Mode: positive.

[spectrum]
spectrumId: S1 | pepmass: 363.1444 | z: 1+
#1 122.0381 Th, 0.133
#2 123.0430 Th, 0.364 = C7H7O2+
#3 167.0702 Th, 1.000 = C9H11O3+
#4 168.0740 Th, 0.267
#5 181.0681 Th, 0.246 = C6H13O6+
#6 195.0859 Th, 0.144 = C7H15O6+
#7 243.0563 Th, 0.144
#8 301.1106 Th, 0.174
#9 333.1317 Th, 0.159 = C18H21O6+ (CH2O lost)
#10 345.1306 Th, 0.272 = C19H21O6+ (H2O lost)
-> Composition C19H23O7+; not identified further. Estimated probability 0.97. Observed at 2.2 min.

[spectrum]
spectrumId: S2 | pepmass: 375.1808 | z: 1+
#1 133.0661 Th, 0.161
#2 151.0776 Th, 0.173
#3 167.0697 Th, 0.236 = C9H11O3+
#4 177.0906 Th, 1.000 = C11H13O2+
#5 178.0937 Th, 0.146
#6 193.0869 Th, 0.651 = C11H13O3+
#7 194.0910 Th, 0.170
#8 195.1028 Th, 0.251 = C11H15O3+
#9 221.1166 Th, 0.328 = C13H17O3+
#10 247.0492 Th, 0.116
-> Composition C21H27O6+; not identified further. Estimated probability 0.99. Observed at 3.0 min.

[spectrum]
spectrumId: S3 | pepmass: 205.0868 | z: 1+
#1 102.0440 Th, 0.143
#2 115.0540 Th, 0.260 = C9H7+ (C3H6O3 lost)
#3 117.0687 Th, 0.159 = C9H9+ (C3H4O3 lost)
#4 145.0644 Th, 0.760 = C10H9O+ (C2H4O2 lost)
#5 146.0668 Th, 0.117
#6 155.0595 Th, 0.180
#7 173.0588 Th, 1.000 = C11H9O2+ (CH4O lost)
#8 174.0656 Th, 0.174
#9 190.0626 Th, 0.502
#10 205.0841 Th, 0.352 = precursor
-> Composition C12H13O3+; not identified further. Estimated probability 1.00. Observed at 3.0 min.

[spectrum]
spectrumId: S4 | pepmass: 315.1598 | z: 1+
#1 105.0329 Th, 0.327 = C7H5O+
#2 131.0522 Th, 0.151
#3 149.0607 Th, 0.588 = C9H9O2+
#4 211.0744 Th, 0.338 = C14H11O2+
#5 225.0908 Th, 0.158 = C15H13O2+ (C4H10O2 lost)
#6 237.0887 Th, 0.217 = C16H13O2+ (C3H10O2 lost)
#7 241.0817 Th, 0.217 = C15H13O3+ (C4H10O lost)
#8 279.1376 Th, 1.000 = C19H19O2+ (2 H2O lost)
#9 280.1411 Th, 0.445
#10 297.1498 Th, 0.165 = C19H21O3+ (H2O lost)
-> Composition C19H23O4+; not identified further. Estimated probability 0.96. Observed at 3.4 min.

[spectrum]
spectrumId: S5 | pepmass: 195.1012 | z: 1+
#1 105.0331 Th, 1.000 = C7H5O+ (C4H10O2 lost)
#2 106.0374 Th, 0.096
#3 107.0409 Th, 0.035
#4 107.0862 Th, 0.056 = C8H11+ (C3H4O3 lost)
#5 123.0431 Th, 0.162 = C7H7O2+ (C4H8O lost)
#6 126.9717 Th, 0.033
#7 151.1124 Th, 0.038
#8 153.0641 Th, 0.035
#9 153.1231 Th, 0.037
#10 177.0900 Th, 0.068 = C11H13O2+ (H2O lost)
-> Ion C11H15O3+, likely [M+H]+ of C11H14O3; structure open. Class: Benzene and substituted derivatives. Estimated probability 0.98. Observed at 3.9 min.
Chance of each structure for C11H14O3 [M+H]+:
11% Tert-Butyl peroxybenzoate, CC(C)(C)OOC(=O)c1ccccc1
11% 3-hydroxybutyl benzoate, CC(O)CCOC(=O)c1ccccc1
78% other

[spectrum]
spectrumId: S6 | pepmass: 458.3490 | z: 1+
#1 121.0619 Th, 0.087
#2 133.0865 Th, 0.106
#3 165.0908 Th, 0.127 = C10H13O2+
#4 209.1171 Th, 0.115 = C12H17O3+
#5 315.1790 Th, 1.000 = C16H27O6+
#6 316.1819 Th, 0.093
#7 317.1886 Th, 0.113
#8 397.1553 Th, 0.100
#9 441.3187 Th, 0.575 = C25H45O6+ (NH3 lost)
#10 442.3261 Th, 0.240
-> Ion C25H48NO6+, likely [M+NH4]+ of C25H44O6; structure open. Estimated probability 0.91. Observed at 6.5 min.
Chance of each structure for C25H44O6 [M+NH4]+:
42% CCCCCCC(C)(C)c1ccc(OCCOCCOCCOCCOCCO)cc1
6% CCCCCCCCCc1ccc(OCCOCCOCCOCCOCCO)cc1
4% CCCCCC(C)(CC)c1ccc(OCCOCCOCCOCCOCCO)cc1
48% other

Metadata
Sample origin: Homo sapiens
Mass spectrometer: maXis
This injection: material: skin swab
Data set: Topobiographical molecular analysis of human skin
